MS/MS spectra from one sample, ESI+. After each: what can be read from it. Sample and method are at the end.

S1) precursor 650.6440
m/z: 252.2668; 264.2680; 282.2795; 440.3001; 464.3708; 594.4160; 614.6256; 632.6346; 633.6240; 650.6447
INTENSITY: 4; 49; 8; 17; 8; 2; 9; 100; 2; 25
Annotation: ceramide; Cer 18:1;O2/24:0; C42H83NO3; [M+H]+. Observed at 535 s.
Peak assignments: 252.2668: C17H34N+; 264.2680: C18H34N+; 282.2795: C18H36NO+; 614.6256: C42H80NO+ loss of 2 H2O; 632.6346: C42H82NO2+ loss of H2O; 650.6447: C42H84NO3+ (precursor)

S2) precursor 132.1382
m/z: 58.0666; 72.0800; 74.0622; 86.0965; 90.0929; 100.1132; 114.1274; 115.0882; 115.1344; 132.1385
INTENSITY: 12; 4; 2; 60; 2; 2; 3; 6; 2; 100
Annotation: C7H18NO+; most likely C7H17NO as [M+H]+. No structure assigned. Observed at 529 s.
Peak assignments: 72.0800: C4H10N+ loss of C3H8O; 86.0965: C5H12N+ loss of C2H6O; 100.1132: C6H14N+ loss of CH4O; 114.1274: C7H16N+ loss of H2O; 132.1385: C7H18NO+ (precursor)

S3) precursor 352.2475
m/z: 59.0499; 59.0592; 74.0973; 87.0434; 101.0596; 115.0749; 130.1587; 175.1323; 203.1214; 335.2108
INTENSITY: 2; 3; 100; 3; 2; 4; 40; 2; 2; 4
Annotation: Ion formula C20H34NO4+; adduct and structure open. Observed at 576 s.
Peak assignments: 74.0973: C4H12N+; 130.1587: C8H20N+

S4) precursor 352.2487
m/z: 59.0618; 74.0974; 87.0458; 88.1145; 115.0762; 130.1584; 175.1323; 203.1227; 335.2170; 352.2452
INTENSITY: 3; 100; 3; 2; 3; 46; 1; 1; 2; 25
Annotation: Ion formula C20H34NO4+; adduct and structure open. Observed at 537 s.
Peak assignments: 74.0974: C4H12N+; 130.1584: C8H20N+; 352.2452: C20H34NO4+ (precursor)

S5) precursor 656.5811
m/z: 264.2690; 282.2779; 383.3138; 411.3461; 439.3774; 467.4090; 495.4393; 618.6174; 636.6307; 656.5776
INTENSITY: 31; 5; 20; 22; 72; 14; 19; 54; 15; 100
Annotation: Ion formula C39H78NO6+; adduct and structure open. Likely class: Glycerolipids. Observed at 519 s.
Peak assignments: 264.2690: C18H34N+; 282.2779: C18H36NO+; 383.3138: C23H43O4+; 411.3461: C25H47O4+; 439.3774: C27H51O4+; 467.4090: C29H55O4+; 495.4393: C31H59O4+; 656.5776: C39H78NO6+ (precursor)

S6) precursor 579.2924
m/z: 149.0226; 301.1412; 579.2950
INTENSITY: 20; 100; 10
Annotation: Ion formula C32H44NaO8+; adduct and structure open. Likely class: Benzene and substituted derivatives. Observed at 512 s.
Peak assignments: 149.0226: C8H5O3+; 579.2950: C32H44NaO8+ (precursor)

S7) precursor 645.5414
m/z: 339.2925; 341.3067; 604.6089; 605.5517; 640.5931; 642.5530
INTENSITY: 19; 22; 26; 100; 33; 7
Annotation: C39H74NaO5+; most likely C39H74O5 as [M+Na]+. No structure assigned. Likely class: Glycerolipids. Observed at 507 s.
Peak assignments: 341.3067: C21H41O3+

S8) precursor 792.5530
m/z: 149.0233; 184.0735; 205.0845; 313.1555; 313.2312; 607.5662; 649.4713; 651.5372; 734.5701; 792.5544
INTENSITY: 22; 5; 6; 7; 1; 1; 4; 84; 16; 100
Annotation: Ion formula C45H79NO8P+; adduct and structure open. Likely class: Glycerophospholipids. Observed at 517 s.
Peak assignments: 149.0233: C8H5O3+; 184.0735: C5H15NO4P+; 205.0845: C12H13O3+; 313.1555: C16H26O4P+; 651.5372: C43H71O4+; 792.5544: C45H79NO8P+ (precursor)

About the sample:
Method: QTOF positive mode
Run type: pooled QC
Study: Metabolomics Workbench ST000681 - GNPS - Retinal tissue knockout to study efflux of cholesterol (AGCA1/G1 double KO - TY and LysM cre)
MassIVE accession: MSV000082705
